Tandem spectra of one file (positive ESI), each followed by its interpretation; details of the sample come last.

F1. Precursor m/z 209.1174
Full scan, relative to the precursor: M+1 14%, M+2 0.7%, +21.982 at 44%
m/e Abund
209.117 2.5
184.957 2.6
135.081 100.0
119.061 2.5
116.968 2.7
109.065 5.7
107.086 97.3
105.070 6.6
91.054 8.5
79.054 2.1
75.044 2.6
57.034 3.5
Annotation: Composition C12H17O3+; not identified further. Confidence 1.00. It comes off at 387 s. Energy setting: 40.
Assigned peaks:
  91.054: C7H7+
  105.070: C8H9+
  107.086: C8H11+
  109.065: C7H9O+
  135.081: C9H11O+ (loss of C3H6O2)
  209.117: C12H17O3+ precursor

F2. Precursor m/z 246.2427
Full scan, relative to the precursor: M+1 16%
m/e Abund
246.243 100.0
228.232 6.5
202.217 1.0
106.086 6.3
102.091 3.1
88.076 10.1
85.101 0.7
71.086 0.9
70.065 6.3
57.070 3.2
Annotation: Composition C14H32NO2+; not identified further. Confidence 1.00. It comes off at 405 s. Energy setting: 40.
Assigned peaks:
  57.070: C4H9+
  71.086: C5H11+
  85.101: C6H13+
  202.217: C12H28NO+ (loss of C2H4O)
  228.232: C14H30NO+ (loss of H2O)
  246.243: C14H32NO2+ precursor

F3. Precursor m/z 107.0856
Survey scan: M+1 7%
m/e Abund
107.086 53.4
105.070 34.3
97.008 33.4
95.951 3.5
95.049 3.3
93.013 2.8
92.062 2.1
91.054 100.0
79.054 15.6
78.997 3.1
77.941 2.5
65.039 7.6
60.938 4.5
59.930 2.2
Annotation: Composition C8H11+; not identified further. Confidence 1.00. It comes off at 407 s. Energy setting: 40.
Chance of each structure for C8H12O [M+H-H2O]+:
  2,5-dimethylcyclohexa-2,4-dien-1-ol, CC1=CC=C(C)C(O)C1 0.07
  1,5-dimethylcyclohexa-2,4-dien-1-ol, CC1=CC=CC(C)(O)C1 0.06
  1,4-dimethylcyclohexa-2,4-dien-1-ol, CC1=CCC(C)(O)C=C1 0.05
  other 0.82
Assigned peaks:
  65.039: C5H5+ (loss of C3H6)
  79.054: C6H7+ (loss of C2H4)
  91.054: C7H7+ (loss of CH4)
  107.086: C8H11+ precursor

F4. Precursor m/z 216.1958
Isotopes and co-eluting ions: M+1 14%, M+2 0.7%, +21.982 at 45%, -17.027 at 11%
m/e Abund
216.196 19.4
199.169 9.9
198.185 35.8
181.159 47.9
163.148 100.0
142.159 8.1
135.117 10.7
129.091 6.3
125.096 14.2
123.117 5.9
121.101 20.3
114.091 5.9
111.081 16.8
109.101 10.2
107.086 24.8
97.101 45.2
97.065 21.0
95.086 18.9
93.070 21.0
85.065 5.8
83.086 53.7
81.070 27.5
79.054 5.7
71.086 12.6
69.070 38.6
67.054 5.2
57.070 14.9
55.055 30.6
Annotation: Composition C12H26NO2+; not identified further. Class: Fatty Acyls. Confidence 1.00. It comes off at 408 s. Energy setting: 40.
Assigned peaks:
  55.055: C4H7+
  57.070: C4H9+
  67.054: C5H7+
  69.070: C5H9+
  71.086: C5H11+
  79.054: C6H7+
  81.070: C6H9+
  83.086: C6H11+
  85.065: C5H9O+
  93.070: C7H9+
  95.086: C7H11+
  97.065: C6H9O+
  97.101: C7H13+
  107.086: C8H11+
  109.101: C8H13+
  111.081: C7H11O+
  114.091: C6H12NO+
  121.101: C9H13+ (loss of C3H13NO2)
  123.117: C9H15+ (loss of C3H11NO2)
  129.091: C7H13O2+ (loss of C5H13N)
  135.117: C10H15+ (loss of C2H11NO2)
  142.159: C9H20N+ (loss of C3H6O2)
  163.148: C12H19+ (loss of 2 H2O + NH3)
  181.159: C12H21O+ (loss of H2O + NH3)
  198.185: C12H24NO+ (loss of H2O)
  199.169: C12H23O2+ (loss of NH3)
  216.196: C12H26NO2+ precursor

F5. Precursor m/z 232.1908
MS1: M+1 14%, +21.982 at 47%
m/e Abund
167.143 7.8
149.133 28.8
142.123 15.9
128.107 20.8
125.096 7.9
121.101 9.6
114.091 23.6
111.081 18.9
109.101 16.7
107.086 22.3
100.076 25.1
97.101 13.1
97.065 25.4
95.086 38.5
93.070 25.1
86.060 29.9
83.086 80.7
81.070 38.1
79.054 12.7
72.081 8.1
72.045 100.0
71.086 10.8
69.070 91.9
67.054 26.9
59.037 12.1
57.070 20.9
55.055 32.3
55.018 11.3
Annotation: C12H26NO3+; most likely C12H25NO3 as [M+H]+. No structure assigned. Confidence 0.81. It comes off at 417 s. Energy setting: 40.
Assigned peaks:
  55.018: C3H3O+
  55.055: C4H7+
  57.070: C4H9+
  67.054: C5H7+
  69.070: C5H9+
  71.086: C5H11+
  72.045: C3H6NO+
  72.081: C4H10N+
  79.054: C6H7+
  81.070: C6H9+
  83.086: C6H11+
  86.060: C4H8NO+
  93.070: C7H9+
  95.086: C7H11+
  97.065: C6H9O+
  97.101: C7H13+
  100.076: C5H10NO+
  107.086: C8H11+
  109.101: C8H13+
  111.081: C7H11O+
  114.091: C6H12NO+
  121.101: C9H13+
  125.096: C8H13O+
  128.107: C7H14NO+
  142.123: C8H16NO+ (loss of C4H10O2)
  149.133: C11H17+ (loss of CH9NO3)
  167.143: C11H19O+ (loss of CH7NO2)

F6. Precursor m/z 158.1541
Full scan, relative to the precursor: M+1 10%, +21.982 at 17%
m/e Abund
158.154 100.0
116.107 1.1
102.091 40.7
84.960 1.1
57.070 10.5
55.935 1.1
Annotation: C9H20NO+; most likely C9H19NO as [M+H]+. No structure assigned. Confidence 0.98. It comes off at 425 s. Energy setting: 40.
Assigned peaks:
  57.070: C4H9+
  102.091: C5H12NO+ (loss of C4H8)
  158.154: C9H20NO+ precursor

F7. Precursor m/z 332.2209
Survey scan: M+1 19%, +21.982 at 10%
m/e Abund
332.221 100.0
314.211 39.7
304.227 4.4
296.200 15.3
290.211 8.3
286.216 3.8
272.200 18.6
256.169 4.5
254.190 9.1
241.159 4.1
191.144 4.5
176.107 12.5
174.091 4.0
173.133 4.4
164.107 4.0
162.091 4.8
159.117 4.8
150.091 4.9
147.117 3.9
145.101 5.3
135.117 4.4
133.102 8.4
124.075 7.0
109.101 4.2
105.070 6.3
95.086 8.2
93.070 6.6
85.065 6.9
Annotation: Tentative composition C20H30NO3+. Confidence 0.61. It comes off at 430 s. Energy setting: 40.
Assigned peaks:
  85.065: C5H9O+
  93.070: C7H9+
  95.086: C7H11+
  105.070: C8H9+
  109.101: C8H13+
  124.075: C7H10NO+
  133.102: C10H13+
  135.117: C10H15+
  145.101: C11H13+
  147.117: C11H15+
  150.091: C9H12NO+
  159.117: C12H15+
  162.091: C10H12NO+
  164.107: C10H14NO+
  173.133: C13H17+
  174.091: C11H12NO+
  176.107: C11H14NO+
  191.144: C13H19O+
  241.159: C17H21O+ (loss of C3H9NO2)
  254.190: C18H24N+ (loss of C2H6O3)
  272.200: C18H26NO+ (loss of C2H4O2)
  286.216: C19H28NO+ (loss of CH2O2)
  290.211: C18H28NO2+ (loss of C2H2O)
  296.200: C20H26NO+ (loss of 2 H2O)
  304.227: C19H30NO2+ (loss of CO)
  314.211: C20H28NO2+ (loss of H2O)
  332.221: C20H30NO3+ precursor

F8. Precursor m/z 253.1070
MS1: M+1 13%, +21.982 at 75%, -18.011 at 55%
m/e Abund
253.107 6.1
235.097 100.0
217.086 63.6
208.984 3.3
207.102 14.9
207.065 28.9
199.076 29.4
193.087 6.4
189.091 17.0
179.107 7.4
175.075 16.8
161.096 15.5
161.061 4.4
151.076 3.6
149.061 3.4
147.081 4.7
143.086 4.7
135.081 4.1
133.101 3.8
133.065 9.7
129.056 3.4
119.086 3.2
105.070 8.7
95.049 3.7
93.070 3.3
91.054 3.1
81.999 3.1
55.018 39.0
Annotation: C13H17O5+; most likely C13H16O5 as [M+H]+. No structure assigned. Confidence 0.95. It comes off at 434 s. Energy setting: 40.
Assigned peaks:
  55.018: C3H3O+
  105.070: C8H9+
  133.065: C9H9O+
  135.081: C9H11O+
  143.086: C11H11+
  147.081: C10H11O+
  161.061: C10H9O2+ (loss of C3H8O3)
  161.096: C11H13O+ (loss of C2H4O4)
  175.075: C11H11O2+ (loss of C2H6O3)
  179.107: C11H15O2+ (loss of C2H2O3)
  189.091: C12H13O2+ (loss of CH2O2 + H2O)
  193.087: C11H13O3+ (loss of C2H4O2)
  199.076: C13H11O2+ (loss of 3 H2O)
  207.065: C11H11O4+ (loss of C2H6O)
  207.102: C12H15O3+ (loss of CH2O2)
  217.086: C13H13O3+ (loss of 2 H2O)
  235.097: C13H15O4+ (loss of H2O)
  253.107: C13H17O5+ precursor

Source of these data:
Sample origin: Mus musculus
MS platform: Thermo Q Exactive HF hybrid Orbitrap
Material: brown adipose tissue
Time: 2 days
Treatment: room temperature control 23 C
Genotype: wild type
Method: positive mode, BEH C18
Project: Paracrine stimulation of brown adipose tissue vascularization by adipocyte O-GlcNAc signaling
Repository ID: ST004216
